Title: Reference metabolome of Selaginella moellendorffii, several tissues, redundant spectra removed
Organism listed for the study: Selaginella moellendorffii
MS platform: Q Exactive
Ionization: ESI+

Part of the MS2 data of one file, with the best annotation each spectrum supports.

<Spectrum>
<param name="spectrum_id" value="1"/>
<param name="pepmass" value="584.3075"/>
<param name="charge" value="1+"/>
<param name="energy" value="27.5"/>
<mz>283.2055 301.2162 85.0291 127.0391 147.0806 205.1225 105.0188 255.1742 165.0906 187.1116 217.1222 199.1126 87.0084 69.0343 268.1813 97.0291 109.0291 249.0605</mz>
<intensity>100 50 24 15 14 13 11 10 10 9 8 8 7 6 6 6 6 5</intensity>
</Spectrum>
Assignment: Ion C29H46NO11+, likely [M+NH4]+ of C29H42O11; structure open.
Fragment ions: 301.2162 C20H29O2+; 283.2055 C20H27O+; 255.1742 C18H23O+; 249.0605 C9H13O8+; 217.1222 C14H17O2+; 205.1225 C13H17O2+; 199.1126 C14H15O+; 187.1116 C13H15O+; 165.0906 C10H13O2+; 147.0806 C10H11O+; 127.0391 C6H7O3+; 109.0291 C6H5O2+; 105.0188 C3H5O4+; 97.0291 C5H5O2+; 87.0084 C3H3O3+; 85.0291 C4H5O2+; 69.0343 C4H5O+

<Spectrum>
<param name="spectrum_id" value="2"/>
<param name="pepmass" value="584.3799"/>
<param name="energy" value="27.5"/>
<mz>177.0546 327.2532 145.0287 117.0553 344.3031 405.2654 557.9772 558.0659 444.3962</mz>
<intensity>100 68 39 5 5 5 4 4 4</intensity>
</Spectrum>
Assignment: No annotation.

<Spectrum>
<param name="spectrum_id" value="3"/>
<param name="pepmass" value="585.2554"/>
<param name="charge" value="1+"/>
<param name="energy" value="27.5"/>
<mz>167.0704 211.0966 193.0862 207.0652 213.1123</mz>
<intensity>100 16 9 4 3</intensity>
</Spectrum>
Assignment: Composition C28H41O13+; not identified further.
Fragment ions: 211.0966 C11H15O4+; 193.0862 C11H13O3+; 167.0704 C9H11O3+

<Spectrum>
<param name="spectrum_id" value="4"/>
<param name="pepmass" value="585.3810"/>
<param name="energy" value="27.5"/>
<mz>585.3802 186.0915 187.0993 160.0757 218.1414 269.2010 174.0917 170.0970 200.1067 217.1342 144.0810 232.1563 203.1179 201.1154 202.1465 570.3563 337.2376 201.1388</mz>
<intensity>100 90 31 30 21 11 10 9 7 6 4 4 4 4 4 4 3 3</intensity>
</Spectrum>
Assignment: Unassigned.

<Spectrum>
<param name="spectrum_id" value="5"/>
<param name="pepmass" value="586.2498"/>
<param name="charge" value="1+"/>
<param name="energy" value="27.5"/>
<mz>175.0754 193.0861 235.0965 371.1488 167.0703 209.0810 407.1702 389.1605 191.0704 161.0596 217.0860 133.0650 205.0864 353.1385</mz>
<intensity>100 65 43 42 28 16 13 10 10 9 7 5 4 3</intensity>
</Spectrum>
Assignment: Ion C27H40NO13+, likely [M+NH4]+ of C27H36O13; structure open.
Fragment ions: 407.1702 C21H27O8+; 389.1605 C21H25O7+; 235.0965 C13H15O4+; 217.0860 C13H13O3+; 209.0810 C11H13O4+; 205.0864 C12H13O3+; 193.0861 C11H13O3+; 191.0704 C11H11O3+; 175.0754 C11H11O2+; 167.0703 C9H11O3+; 161.0596 C10H9O2+; 133.0650 C9H9O+
Candidates for C27H36O13 [M+NH4]+, with the chance of each: COc1cc(C=CCO)ccc1OC(CO)C(OC1OC(CO)C(O)C(O)C1O)c1cc(OC)c(O)c(OC)c1, p=0.14; something else, p=0.86

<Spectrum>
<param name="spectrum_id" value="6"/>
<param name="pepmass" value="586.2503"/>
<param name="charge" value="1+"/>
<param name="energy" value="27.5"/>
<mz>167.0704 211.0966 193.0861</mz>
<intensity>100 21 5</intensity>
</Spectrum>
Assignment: Best ion formula, uncertain: C27H40NO13+.
Fragment ions: 211.0966 C11H15O4+; 193.0861 C11H13O3+; 167.0704 C9H11O3+

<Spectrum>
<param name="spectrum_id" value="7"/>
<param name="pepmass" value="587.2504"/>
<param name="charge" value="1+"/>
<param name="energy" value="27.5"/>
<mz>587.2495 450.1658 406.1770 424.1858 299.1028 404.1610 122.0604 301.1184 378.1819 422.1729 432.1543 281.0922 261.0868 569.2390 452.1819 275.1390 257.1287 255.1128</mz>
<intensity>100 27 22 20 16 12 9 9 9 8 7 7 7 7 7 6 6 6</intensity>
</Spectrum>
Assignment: Ion C32H35N4O7+, likely [M+H]+ of C32H34N4O7; structure open.
Fragment ions: 587.2495 C32H35N4O7+ precursor; 569.2390 C32H33N4O6+; 452.1819 C24H26N3O6+; 450.1658 C24H24N3O6+; 406.1770 C23H24N3O4+; 404.1610 C23H22N3O4+; 378.1819 C22H24N3O3+; 301.1184 C16H17N2O4+; 299.1028 C16H15N2O4+; 281.0922 C16H13N2O3+; 275.1390 C15H19N2O3+; 261.0868 C13H13N2O4+; 257.1287 C15H17N2O2+; 255.1128 C15H15N2O2+; 122.0604 C7H8NO+

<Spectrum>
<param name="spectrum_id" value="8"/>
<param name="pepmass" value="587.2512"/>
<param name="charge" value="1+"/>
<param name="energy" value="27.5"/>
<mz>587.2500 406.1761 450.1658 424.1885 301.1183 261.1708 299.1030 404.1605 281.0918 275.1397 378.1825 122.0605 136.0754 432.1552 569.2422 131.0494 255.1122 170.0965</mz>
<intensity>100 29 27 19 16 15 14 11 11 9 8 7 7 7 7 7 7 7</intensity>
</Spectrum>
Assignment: Ion C32H35N4O7+, likely [M+H]+ of C32H34N4O7; structure open.
Fragment ions: 587.2500 C32H35N4O7+ precursor; 569.2422 C32H33N4O6+; 450.1658 C24H24N3O6+; 432.1552 C24H22N3O5+; 424.1885 C23H26N3O5+; 406.1761 C23H24N3O4+; 404.1605 C23H22N3O4+; 378.1825 C22H24N3O3+; 301.1183 C16H17N2O4+; 299.1030 C16H15N2O4+; 281.0918 C16H13N2O3+; 275.1397 C15H19N2O3+; 170.0965 C12H12N+; 136.0754 C8H10NO+; 131.0494 C9H7O+; 122.0605 C7H8NO+

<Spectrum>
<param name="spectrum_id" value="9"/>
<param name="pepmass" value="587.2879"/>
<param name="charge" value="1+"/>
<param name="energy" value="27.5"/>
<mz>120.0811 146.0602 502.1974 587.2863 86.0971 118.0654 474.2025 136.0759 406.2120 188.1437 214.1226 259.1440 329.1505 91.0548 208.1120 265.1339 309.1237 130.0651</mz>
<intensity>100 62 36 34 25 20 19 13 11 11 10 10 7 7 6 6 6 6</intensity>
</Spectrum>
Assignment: Ion C33H39N4O6+, likely [M+H]+ of C33H38N4O6; structure open.
Fragment ions: 587.2863 C33H39N4O6+ precursor; 502.1974 C28H28N3O6+; 474.2025 C27H28N3O5+; 406.2120 C24H28N3O3+; 329.1505 C18H21N2O4+; 309.1237 C18H17N2O3+; 265.1339 C17H17N2O+; 259.1440 C15H19N2O2+; 214.1226 C14H16NO+; 208.1120 C15H14N+; 188.1437 C13H18N+; 146.0602 C9H8NO+; 136.0759 C8H10NO+; 130.0651 C9H8N+; 120.0811 C8H10N+; 118.0654 C8H8N+; 91.0548 C7H7+; 86.0971 C5H12N+

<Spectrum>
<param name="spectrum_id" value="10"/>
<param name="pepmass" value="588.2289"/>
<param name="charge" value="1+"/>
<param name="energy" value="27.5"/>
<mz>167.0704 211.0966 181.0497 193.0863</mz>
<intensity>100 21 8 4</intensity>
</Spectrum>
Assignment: Ion C26H38NO14+, likely [M+NH4]+ of C26H34O14; structure open.
Fragment ions: 211.0966 C11H15O4+; 193.0863 C11H13O3+; 181.0497 C9H9O4+; 167.0704 C9H11O3+

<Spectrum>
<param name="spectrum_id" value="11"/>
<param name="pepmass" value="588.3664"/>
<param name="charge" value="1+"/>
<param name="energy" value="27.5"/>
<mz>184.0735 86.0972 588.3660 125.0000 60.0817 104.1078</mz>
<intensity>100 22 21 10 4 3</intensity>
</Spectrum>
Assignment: Lipid PC 22:3 (C30H54NO8P, [M+H]+); chains and positions are not fixed.
Fragment ions: 588.3660 C30H55NO8P+ precursor; 184.0735 C5H15NO4P+; 125.0000 C2H6O4P+; 86.0972 C5H12N+; 60.0817 C3H10N+

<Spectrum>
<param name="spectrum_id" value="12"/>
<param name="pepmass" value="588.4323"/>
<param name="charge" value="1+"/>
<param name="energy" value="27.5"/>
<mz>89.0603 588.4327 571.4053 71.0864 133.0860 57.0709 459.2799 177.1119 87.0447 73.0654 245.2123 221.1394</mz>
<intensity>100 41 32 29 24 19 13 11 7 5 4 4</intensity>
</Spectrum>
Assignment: Ion C28H62NO11+, likely [M+NH4]+ of C28H58O11; structure open. Likely class: Organooxygen compounds.
Fragment ions: 588.4327 C28H62NO11+ precursor; 571.4053 C28H59O11+; 459.2799 C20H43O11+; 177.1119 C8H17O4+; 133.0860 C6H13O3+; 89.0603 C4H9O2+; 87.0447 C4H7O2+; 73.0654 C4H9O+; 71.0864 C5H11+; 57.0709 C4H9+
Candidates for C28H58O11 [M+NH4]+, with the chance of each: CCCCCCCCOCCOCCOCCOCCOCCOCCOCCOCCOCCOCCO, p=0.50; CCCCC(CC)COCCOCCOCCOCCOCCOCCOCCOCCOCCOCCO, p=0.06; something else, p=0.44

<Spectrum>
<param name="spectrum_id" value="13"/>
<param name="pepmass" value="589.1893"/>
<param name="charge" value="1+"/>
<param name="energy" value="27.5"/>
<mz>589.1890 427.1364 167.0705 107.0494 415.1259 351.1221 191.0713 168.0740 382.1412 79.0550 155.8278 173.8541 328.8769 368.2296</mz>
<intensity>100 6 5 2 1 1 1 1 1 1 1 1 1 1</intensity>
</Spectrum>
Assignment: Ion C27H34NaO13+, likely [M+Na]+ of C27H34O13; structure open.
Fragment ions: 589.1890 C27H34NaO13+ precursor; 427.1364 C21H24NaO8+; 191.0713 C11H11O3+; 167.0705 C9H11O3+; 107.0494 C7H7O+; 79.0550 C6H7+
Candidates for C27H34O13 [M+Na]+, with the chance of each: COc1cc(CC2(O)C(=O)OCC2Cc2cc(OC)c(O)c(OC)c2)ccc1OC1OC(CO)C(O)C(O)C1O (in silico), p=0.06; COc1cc(C2OCC3C(c4cc(OC)c(O)c(OC5OC(CO)C(O)C(O)C5O)c4)OCC23)cc(OC)c1O, p=0.06; COc1cc(CC2C(=O)OCC2C(O)c2cc(OC)c(OC3OC(CO)C(O)C(O)C3O)c(OC)c2)ccc1O, p=0.05; Fraxiresinol 1-O-glucoside, COc1cc(C2OCC3(OC4OC(CO)C(O)C(O)C4O)C(c4cc(OC)c(O)c(OC)c4)OCC23)ccc1O, p=0.05; something else, p=0.78

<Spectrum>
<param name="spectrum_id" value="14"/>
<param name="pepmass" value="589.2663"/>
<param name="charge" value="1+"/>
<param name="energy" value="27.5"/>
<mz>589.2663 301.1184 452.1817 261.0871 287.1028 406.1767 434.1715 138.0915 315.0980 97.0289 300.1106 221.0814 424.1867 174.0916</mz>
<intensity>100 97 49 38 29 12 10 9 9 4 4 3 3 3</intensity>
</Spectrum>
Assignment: Ion C32H37N4O7+, likely [M+H]+ of C32H36N4O7; structure open.
Fragment ions: 589.2663 C32H37N4O7+ precursor; 452.1817 C24H26N3O6+; 434.1715 C24H24N3O5+; 406.1767 C23H24N3O4+; 315.0980 C16H15N2O5+; 301.1184 C16H17N2O4+; 287.1028 C15H15N2O4+; 261.0871 C13H13N2O4+; 138.0915 C8H12NO+

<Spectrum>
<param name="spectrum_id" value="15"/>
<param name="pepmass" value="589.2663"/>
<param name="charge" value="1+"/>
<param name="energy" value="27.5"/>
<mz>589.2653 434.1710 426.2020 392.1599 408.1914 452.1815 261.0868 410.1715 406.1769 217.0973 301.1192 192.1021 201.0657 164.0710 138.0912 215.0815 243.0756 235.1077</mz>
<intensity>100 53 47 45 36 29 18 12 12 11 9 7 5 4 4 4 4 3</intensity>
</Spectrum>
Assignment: Ion C32H37N4O7+, likely [M+H]+ of C32H36N4O7; structure open.
Fragment ions: 589.2653 C32H37N4O7+ precursor; 452.1815 C24H26N3O6+; 434.1710 C24H24N3O5+; 426.2020 C23H28N3O5+; 410.1715 C22H24N3O5+; 408.1914 C23H26N3O4+; 406.1769 C23H24N3O4+; 392.1599 C22H22N3O4+; 301.1192 C16H17N2O4+; 261.0868 C13H13N2O4+; 235.1077 C12H15N2O3+; 217.0973 C12H13N2O2+; 215.0815 C12H11N2O2+; 201.0657 C11H9N2O2+; 192.1021 C11H14NO2+; 164.0710 C9H10NO2+; 138.0912 C8H12NO+

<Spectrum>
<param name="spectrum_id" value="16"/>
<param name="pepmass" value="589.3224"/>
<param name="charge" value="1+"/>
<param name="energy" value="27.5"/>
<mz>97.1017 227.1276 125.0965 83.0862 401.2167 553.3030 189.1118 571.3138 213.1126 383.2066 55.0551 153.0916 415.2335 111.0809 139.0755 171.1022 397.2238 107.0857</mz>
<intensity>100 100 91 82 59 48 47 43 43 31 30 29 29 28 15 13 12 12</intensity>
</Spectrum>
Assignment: Composition C29H49O12+; not identified further.
Fragment ions: 571.3138 C29H47O11+; 553.3030 C29H45O10+; 415.2335 C21H35O8+; 401.2167 C20H33O8+; 397.2238 C21H33O7+; 383.2066 C20H31O7+; 227.1276 C12H19O4+; 213.1126 C11H17O4+; 189.1118 C9H17O4+; 171.1022 C9H15O3+; 153.0916 C9H13O2+; 139.0755 C8H11O2+; 125.0965 C8H13O+; 111.0809 C7H11O+; 107.0857 C8H11+; 97.1017 C7H13+; 83.0862 C6H11+; 55.0551 C4H7+

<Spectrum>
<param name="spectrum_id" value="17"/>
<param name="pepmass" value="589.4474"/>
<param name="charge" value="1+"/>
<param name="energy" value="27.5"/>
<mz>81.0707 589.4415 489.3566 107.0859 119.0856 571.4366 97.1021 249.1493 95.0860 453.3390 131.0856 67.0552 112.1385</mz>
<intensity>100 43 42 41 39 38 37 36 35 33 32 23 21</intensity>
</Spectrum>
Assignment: Composition C36H61O6+; not identified further.
Fragment ions: 589.4415 C36H61O6+ precursor; 571.4366 C36H59O5+; 249.1493 C15H21O3+; 131.0856 C10H11+; 119.0856 C9H11+; 107.0859 C8H11+; 97.1021 C7H13+; 95.0860 C7H11+; 81.0707 C6H9+; 67.0552 C5H7+
Candidates for C36H60O6 [M+H]+, with the chance of each: CCCCCCC12CCC(O)C(C)(C(O)CO)C1CCC1(C)C2C(=O)C=C2C3CC(C)(C)CCC3(CO)C(O)CC21C, p=0.17; Basilimoside, CCC(C=CC(C)C1CCC2C3CC=C4CC(OC5OC(CO)C(O)C(O)C5O)CCC4(C)C3CCC12C)C(C)(C)C, p=0.10; CCCCOC(C)OC(=O)C12CCC(C)C(C)C1C1=CCC3C4(C)CC(O)C(O)C(C)(CO)C4CCC3(C)C1(C)CC2, p=0.07; CC(C1CCCCC1)C(O)C(O)C(C)C1CCC2C3CC4(OCCO4)C4CC5OC(C)(C)OC5CC4(C)C3CCC12C, p=0.06; something else, p=0.60

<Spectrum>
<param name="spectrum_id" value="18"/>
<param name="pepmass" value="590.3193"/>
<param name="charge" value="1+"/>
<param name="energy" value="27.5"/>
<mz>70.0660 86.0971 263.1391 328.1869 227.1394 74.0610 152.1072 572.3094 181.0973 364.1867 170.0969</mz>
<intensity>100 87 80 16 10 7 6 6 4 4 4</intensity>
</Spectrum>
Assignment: Ion C29H44N5O8+, likely [M+H]+ of C29H43N5O8; structure open.
Fragment ions: 572.3094 C29H42N5O7+; 364.1867 C18H26N3O5+; 328.1869 C15H26N3O5+; 263.1391 C14H19N2O3+; 227.1394 C11H19N2O3+; 181.0973 C9H13N2O2+; 152.1072 C9H14NO+; 86.0971 C5H12N+; 74.0610 C3H8NO+; 70.0660 C4H8N+

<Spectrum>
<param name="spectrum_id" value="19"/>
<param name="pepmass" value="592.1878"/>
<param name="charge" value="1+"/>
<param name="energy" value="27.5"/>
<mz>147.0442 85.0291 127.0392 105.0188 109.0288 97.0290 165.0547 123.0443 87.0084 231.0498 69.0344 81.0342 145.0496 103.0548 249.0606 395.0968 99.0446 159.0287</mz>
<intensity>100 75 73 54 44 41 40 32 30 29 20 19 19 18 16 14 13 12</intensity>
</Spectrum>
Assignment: Ion C24H34NO16+, likely [M+NH4]+ of C24H30O16; structure open.
Fragment ions: 395.0968 C18H19O10+; 249.0606 C9H13O8+; 231.0498 C9H11O7+; 165.0547 C9H9O3+; 159.0287 C6H7O5+; 147.0442 C9H7O2+; 145.0496 C6H9O4+; 127.0392 C6H7O3+; 123.0443 C7H7O2+; 109.0288 C6H5O2+; 105.0188 C3H5O4+; 103.0548 C8H7+; 99.0446 C5H7O2+; 97.0290 C5H5O2+; 87.0084 C3H3O3+; 85.0291 C4H5O2+; 81.0342 C5H5O+; 69.0344 C4H5O+

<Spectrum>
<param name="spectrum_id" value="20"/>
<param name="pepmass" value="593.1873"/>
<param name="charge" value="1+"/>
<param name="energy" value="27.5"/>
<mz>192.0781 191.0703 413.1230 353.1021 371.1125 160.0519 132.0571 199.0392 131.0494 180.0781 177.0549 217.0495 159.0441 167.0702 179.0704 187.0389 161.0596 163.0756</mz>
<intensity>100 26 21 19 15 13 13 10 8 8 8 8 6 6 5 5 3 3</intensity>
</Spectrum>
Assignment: Composition C28H33O14+; not identified further.
Fragment ions: 413.1230 C22H21O8+; 371.1125 C20H19O7+; 353.1021 C20H17O6+; 217.0495 C12H9O4+; 199.0392 C12H7O3+; 192.0781 C11H12O3+•; 191.0703 C11H11O3+; 187.0389 C11H7O3+; 179.0704 C10H11O3+; 177.0549 C10H9O3+; 167.0702 C9H11O3+; 160.0519 C10H8O2+•; 159.0441 C10H7O2+; 132.0571 C9H8O+•; 131.0494 C9H7O+

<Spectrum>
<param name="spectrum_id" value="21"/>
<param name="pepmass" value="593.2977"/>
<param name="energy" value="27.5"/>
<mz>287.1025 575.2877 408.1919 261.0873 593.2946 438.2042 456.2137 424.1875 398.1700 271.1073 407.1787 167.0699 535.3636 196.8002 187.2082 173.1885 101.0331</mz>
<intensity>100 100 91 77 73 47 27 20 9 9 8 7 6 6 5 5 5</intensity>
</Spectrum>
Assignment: Not annotated.

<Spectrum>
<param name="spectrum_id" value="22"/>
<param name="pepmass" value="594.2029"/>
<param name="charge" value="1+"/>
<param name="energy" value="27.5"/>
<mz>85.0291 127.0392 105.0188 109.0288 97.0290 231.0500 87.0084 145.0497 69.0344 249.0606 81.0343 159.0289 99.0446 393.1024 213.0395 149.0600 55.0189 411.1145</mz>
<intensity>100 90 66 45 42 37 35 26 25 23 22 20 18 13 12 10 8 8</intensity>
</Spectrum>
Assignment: Ion C24H36NO16+, likely [M+NH4]+ of C24H32O16; structure open.
Fragment ions: 411.1145 C15H23O13+; 393.1024 C15H21O12+; 249.0606 C9H13O8+; 231.0500 C9H11O7+; 213.0395 C9H9O6+; 159.0289 C6H7O5+; 149.0600 C9H9O2+; 145.0497 C6H9O4+; 127.0392 C6H7O3+; 109.0288 C6H5O2+; 105.0188 C3H5O4+; 99.0446 C5H7O2+; 97.0290 C5H5O2+; 87.0084 C3H3O3+; 85.0291 C4H5O2+; 81.0343 C5H5O+; 69.0344 C4H5O+; 55.0189 C3H3O+

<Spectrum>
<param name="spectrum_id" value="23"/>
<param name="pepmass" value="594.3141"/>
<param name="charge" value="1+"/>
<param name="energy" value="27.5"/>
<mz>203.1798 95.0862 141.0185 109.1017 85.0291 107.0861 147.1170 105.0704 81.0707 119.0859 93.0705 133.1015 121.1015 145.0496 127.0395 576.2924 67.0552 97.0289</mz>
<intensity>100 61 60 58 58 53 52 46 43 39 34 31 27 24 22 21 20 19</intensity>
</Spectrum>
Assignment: Ion C27H48NO13+, likely [M+NH4]+ of C27H44O13; structure open.
Fragment ions: 203.1798 C15H23+; 147.1170 C11H15+; 145.0496 C6H9O4+; 141.0185 C6H5O4+; 133.1015 C10H13+; 127.0395 C6H7O3+; 121.1015 C9H13+; 119.0859 C9H11+; 109.1017 C8H13+; 107.0861 C8H11+; 105.0704 C8H9+; 97.0289 C5H5O2+; 95.0862 C7H11+; 93.0705 C7H9+; 85.0291 C4H5O2+; 81.0707 C6H9+; 67.0552 C5H7+

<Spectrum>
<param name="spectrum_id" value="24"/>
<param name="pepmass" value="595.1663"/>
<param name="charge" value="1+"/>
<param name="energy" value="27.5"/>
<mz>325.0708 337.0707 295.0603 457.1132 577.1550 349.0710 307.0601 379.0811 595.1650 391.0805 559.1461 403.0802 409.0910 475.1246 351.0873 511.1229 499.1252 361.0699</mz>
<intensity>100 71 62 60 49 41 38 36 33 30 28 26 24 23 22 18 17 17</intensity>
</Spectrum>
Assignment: Level 2: Vicenin 2 | C27H30O15 | [M+H]+ | O=c1cc(-c2ccc(O)cc2)oc2c(C3OC(CO)C(O)C(O)C3O)c(O)c(C3OC(CO)C(O)C(O)C3O)c(O)c12 Alternative with the same formula: 5,7-dihydroxy-3-(4-hydroxyphenyl)-6,8-bis[3,4,5-trihydroxy-6-(hydroxymethyl)oxan-2-yl]chromen-4-one (O=c1c(-c2ccc(O)cc2)coc2c(C3OC(CO)C(O)C(O)C3O)c(O)c(C3OC(CO)C(O)C(O)C3O)c(O)c12).
Fragment ions: 595.1650 C27H31O15+ precursor; 577.1550 C27H29O14+; 559.1461 C27H27O13+; 511.1229 C26H23O11+; 499.1252 C25H23O11+; 475.1246 C23H23O11+; 457.1132 C23H21O10+; 351.0873 C20H15O6+; 337.0707 C19H13O6+; 325.0708 C18H13O6+; 307.0601 C18H11O5+; 295.0603 C17H11O5+

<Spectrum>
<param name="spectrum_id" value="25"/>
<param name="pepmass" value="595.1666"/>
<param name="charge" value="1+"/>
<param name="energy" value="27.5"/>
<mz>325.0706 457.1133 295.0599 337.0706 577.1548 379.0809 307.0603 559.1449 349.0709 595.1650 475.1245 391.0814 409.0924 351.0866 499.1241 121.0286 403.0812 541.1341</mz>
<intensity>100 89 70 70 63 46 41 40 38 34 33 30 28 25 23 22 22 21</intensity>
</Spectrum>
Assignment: Vicenin 2, C27H30O15, [M+H]+, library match (level 2). SMILES O=c1cc(-c2ccc(O)cc2)oc2c(C3OC(CO)C(O)C(O)C3O)c(O)c(C3OC(CO)C(O)C(O)C3O)c(O)c12 The isomer 5,7-dihydroxy-3-(4-hydroxyphenyl)-6,8-bis[3,4,5-trihydroxy-6-(hydroxymethyl)oxan-2-yl]chromen-4-one (O=c1c(-c2ccc(O)cc2)coc2c(C3OC(CO)C(O)C(O)C3O)c(O)c(C3OC(CO)C(O)C(O)C3O)c(O)c12) fits about as well.
Fragment ions: 595.1650 C27H31O15+ precursor; 577.1548 C27H29O14+; 559.1449 C27H27O13+; 541.1341 C27H25O12+; 499.1241 C25H23O11+; 475.1245 C23H23O11+; 457.1133 C23H21O10+; 351.0866 C20H15O6+; 337.0706 C19H13O6+; 325.0706 C18H13O6+; 307.0603 C18H11O5+; 295.0599 C17H11O5+; 121.0286 C7H5O2+

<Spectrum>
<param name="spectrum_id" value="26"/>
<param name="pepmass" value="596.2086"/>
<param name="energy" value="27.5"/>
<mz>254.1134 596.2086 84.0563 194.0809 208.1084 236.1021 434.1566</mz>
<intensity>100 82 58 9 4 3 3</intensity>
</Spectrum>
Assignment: Not annotated.

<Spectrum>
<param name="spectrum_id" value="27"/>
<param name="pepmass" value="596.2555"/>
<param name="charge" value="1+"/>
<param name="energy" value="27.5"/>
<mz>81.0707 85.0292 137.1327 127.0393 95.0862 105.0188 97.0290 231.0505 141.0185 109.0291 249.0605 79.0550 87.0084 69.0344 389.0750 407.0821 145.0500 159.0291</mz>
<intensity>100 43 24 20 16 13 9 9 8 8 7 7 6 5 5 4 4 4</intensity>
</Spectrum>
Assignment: Ion C25H42NO15+, likely [M+NH4]+ of C25H38O15; structure open.
Fragment ions: 407.0821 C15H19O13+; 249.0605 C9H13O8+; 231.0505 C9H11O7+; 141.0185 C6H5O4+; 137.1327 C10H17+; 127.0393 C6H7O3+; 109.0291 C6H5O2+; 105.0188 C3H5O4+; 97.0290 C5H5O2+; 95.0862 C7H11+; 87.0084 C3H3O3+; 85.0292 C4H5O2+; 81.0707 C6H9+; 79.0550 C6H7+; 69.0344 C4H5O+

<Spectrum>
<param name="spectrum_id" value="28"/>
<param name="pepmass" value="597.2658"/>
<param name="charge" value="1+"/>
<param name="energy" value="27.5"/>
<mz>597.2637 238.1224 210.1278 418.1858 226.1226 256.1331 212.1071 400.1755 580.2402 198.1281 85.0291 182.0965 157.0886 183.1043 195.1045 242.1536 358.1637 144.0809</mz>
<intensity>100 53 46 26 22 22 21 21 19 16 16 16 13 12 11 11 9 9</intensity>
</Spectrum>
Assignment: Ion C28H41N2O12+, likely [M+NH4]+ of C28H37NO12; structure open.
Fragment ions: 597.2637 C28H41N2O12+ precursor; 580.2402 C28H38NO12+; 418.1858 C22H28NO7+; 400.1755 C22H26NO6+; 358.1637 C17H26O8+•; 256.1331 C16H18NO2+; 242.1536 C16H20NO+; 238.1224 C16H16NO+; 226.1226 C15H16NO+; 212.1071 C14H14NO+; 210.1278 C15H16N+; 198.1281 C14H16N+; 195.1045 C14H13N+•; 183.1043 C13H13N+•; 182.0965 C13H12N+; 157.0886 C11H11N+•; 144.0809 C10H10N+; 85.0291 C4H5O2+

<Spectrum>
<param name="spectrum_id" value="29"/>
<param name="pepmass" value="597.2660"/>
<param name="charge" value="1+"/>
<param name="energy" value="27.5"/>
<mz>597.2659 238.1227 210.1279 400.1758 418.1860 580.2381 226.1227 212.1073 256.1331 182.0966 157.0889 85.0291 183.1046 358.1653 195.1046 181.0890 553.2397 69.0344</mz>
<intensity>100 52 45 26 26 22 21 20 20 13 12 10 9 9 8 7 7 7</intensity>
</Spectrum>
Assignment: Ion C28H41N2O12+, likely [M+NH4]+ of C28H37NO12; structure open.
Fragment ions: 597.2659 C28H41N2O12+ precursor; 580.2381 C28H38NO12+; 553.2397 C26H37N2O11+; 418.1860 C22H28NO7+; 400.1758 C22H26NO6+; 358.1653 C20H24NO5+; 256.1331 C16H18NO2+; 238.1227 C16H16NO+; 226.1227 C15H16NO+; 212.1073 C14H14NO+; 210.1279 C15H16N+; 195.1046 C14H13N+•; 183.1046 C13H13N+•; 182.0966 C13H12N+; 181.0890 C13H11N+•; 157.0889 C11H11N+•; 85.0291 C4H5O2+; 69.0344 C4H5O+
